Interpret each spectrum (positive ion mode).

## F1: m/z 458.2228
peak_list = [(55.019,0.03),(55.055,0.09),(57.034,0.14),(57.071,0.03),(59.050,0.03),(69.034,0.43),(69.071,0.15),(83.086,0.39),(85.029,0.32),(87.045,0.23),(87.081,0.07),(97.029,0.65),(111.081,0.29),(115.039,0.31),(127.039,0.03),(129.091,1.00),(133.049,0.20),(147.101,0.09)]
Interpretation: Likely formula C18H32O12 ([M+NH4]+, ion C18H36NO12+). Class: Fatty Acyls. (p = 0.99). Energy setting: 27.5.
Peaks: 147.101 C7H15O3+; 133.049 C5H9O4+; 129.091 C7H13O2+; 115.039 C5H7O3+; 111.081 C7H11O+; 97.029 C5H5O2+; 87.081 C5H11O+; 87.045 C4H7O2+; 85.029 C4H5O2+; 83.086 C6H11+; 69.071 C5H9+; 69.034 C4H5O+; 57.034 C3H5O+; 55.055 C4H7+

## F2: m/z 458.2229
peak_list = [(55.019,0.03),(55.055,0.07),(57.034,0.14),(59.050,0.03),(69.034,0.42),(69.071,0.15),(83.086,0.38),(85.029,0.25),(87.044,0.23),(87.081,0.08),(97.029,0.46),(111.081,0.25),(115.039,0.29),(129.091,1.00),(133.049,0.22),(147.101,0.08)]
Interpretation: Likely formula C18H32O12 ([M+NH4]+, ion C18H36NO12+). Class: Fatty Acyls. (p = 0.99). Energy setting: 27.5.
Peaks: 147.101 C7H15O3+; 133.049 C5H9O4+; 129.091 C7H13O2+; 115.039 C5H7O3+; 111.081 C7H11O+; 97.029 C5H5O2+; 87.081 C5H11O+; 87.044 C4H7O2+; 85.029 C4H5O2+; 83.086 C6H11+; 69.071 C5H9+; 69.034 C4H5O+; 57.034 C3H5O+; 55.055 C4H7+

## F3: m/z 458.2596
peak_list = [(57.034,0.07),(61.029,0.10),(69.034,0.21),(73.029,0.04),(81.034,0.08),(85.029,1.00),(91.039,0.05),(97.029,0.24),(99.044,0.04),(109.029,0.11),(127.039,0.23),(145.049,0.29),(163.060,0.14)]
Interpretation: Likely formula C19H36O11 ([M+NH4]+, ion C19H40NO11+). Class: Fatty Acyls. (p = 0.96). Energy setting: 27.5.
Peaks: 163.060 C6H11O5+; 145.049 C6H9O4+; 127.039 C6H7O3+; 109.029 C6H5O2+; 97.029 C5H5O2+; 91.039 C3H7O3+; 85.029 C4H5O2+; 81.034 C5H5O+; 69.034 C4H5O+; 61.029 C2H5O2+; 57.034 C3H5O+
Candidates for C19H36O11 [M+NH4]+, with the chance of each: CCCCCCCOC1OC(CO)C(OC2OC(CO)C(O)C(O)C2O)C(O)C1O, p=0.30; CCCCCCCOC1OC(COC2OC(CO)C(O)C(O)C2O)C(O)C(O)C1O (in silico), p=0.06; other, p=0.64

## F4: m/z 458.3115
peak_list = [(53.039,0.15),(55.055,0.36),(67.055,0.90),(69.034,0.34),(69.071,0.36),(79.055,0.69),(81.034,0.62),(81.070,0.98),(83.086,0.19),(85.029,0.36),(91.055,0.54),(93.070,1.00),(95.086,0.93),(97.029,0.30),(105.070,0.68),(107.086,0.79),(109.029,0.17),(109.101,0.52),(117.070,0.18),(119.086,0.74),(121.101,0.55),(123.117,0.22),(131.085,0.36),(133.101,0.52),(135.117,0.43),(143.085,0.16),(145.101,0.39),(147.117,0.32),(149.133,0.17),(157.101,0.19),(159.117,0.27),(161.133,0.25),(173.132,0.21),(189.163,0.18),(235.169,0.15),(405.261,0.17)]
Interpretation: Likely formula C24H40O7 ([M+NH4]+, ion C24H44NO7+). (p = 0.98). Energy setting: 27.5.
Peaks: 235.169 C15H23O2+; 189.163 C14H21+; 173.132 C13H17+; 161.133 C12H17+; 159.117 C12H15+; 157.101 C12H13+; 149.133 C11H17+; 147.117 C11H15+; 145.101 C11H13+; 143.085 C11H11+; 135.117 C10H15+; 133.101 C10H13+; 131.085 C10H11+; 123.117 C9H15+; 121.101 C9H13+; 119.086 C9H11+; 117.070 C9H9+; 109.101 C8H13+; 109.029 C6H5O2+; 107.086 C8H11+; 105.070 C8H9+; 97.029 C5H5O2+; 95.086 C7H11+; 93.070 C7H9+; 91.055 C7H7+; 85.029 C4H5O2+; 83.086 C6H11+; 81.070 C6H9+; 81.034 C5H5O+; 79.055 C6H7+; 69.071 C5H9+; 69.034 C4H5O+; 67.055 C5H7+; 55.055 C4H7+; 53.039 C4H5+

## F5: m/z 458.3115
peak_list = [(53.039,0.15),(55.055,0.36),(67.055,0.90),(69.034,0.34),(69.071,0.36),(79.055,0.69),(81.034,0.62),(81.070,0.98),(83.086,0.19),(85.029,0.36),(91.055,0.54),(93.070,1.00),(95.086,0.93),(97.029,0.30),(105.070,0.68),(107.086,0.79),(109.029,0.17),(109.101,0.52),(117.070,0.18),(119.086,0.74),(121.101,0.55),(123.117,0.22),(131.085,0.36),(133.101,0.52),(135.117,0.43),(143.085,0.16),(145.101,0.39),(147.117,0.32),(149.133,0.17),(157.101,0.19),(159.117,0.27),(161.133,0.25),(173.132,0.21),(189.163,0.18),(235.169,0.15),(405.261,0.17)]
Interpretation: Likely formula C24H40O7 ([M+NH4]+, ion C24H44NO7+). (p = 0.98). Energy setting: 27.5.
Peaks: 235.169 C15H23O2+; 189.163 C14H21+; 173.132 C13H17+; 161.133 C12H17+; 159.117 C12H15+; 157.101 C12H13+; 149.133 C11H17+; 147.117 C11H15+; 145.101 C11H13+; 143.085 C11H11+; 135.117 C10H15+; 133.101 C10H13+; 131.085 C10H11+; 123.117 C9H15+; 121.101 C9H13+; 119.086 C9H11+; 117.070 C9H9+; 109.101 C8H13+; 109.029 C6H5O2+; 107.086 C8H11+; 105.070 C8H9+; 97.029 C5H5O2+; 95.086 C7H11+; 93.070 C7H9+; 91.055 C7H7+; 85.029 C4H5O2+; 83.086 C6H11+; 81.070 C6H9+; 81.034 C5H5O+; 79.055 C6H7+; 69.071 C5H9+; 69.034 C4H5O+; 67.055 C5H7+; 55.055 C4H7+; 53.039 C4H5+

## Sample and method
Source given for the study: Crataegus pinnatifida
Instrument: Q Exactive
Project: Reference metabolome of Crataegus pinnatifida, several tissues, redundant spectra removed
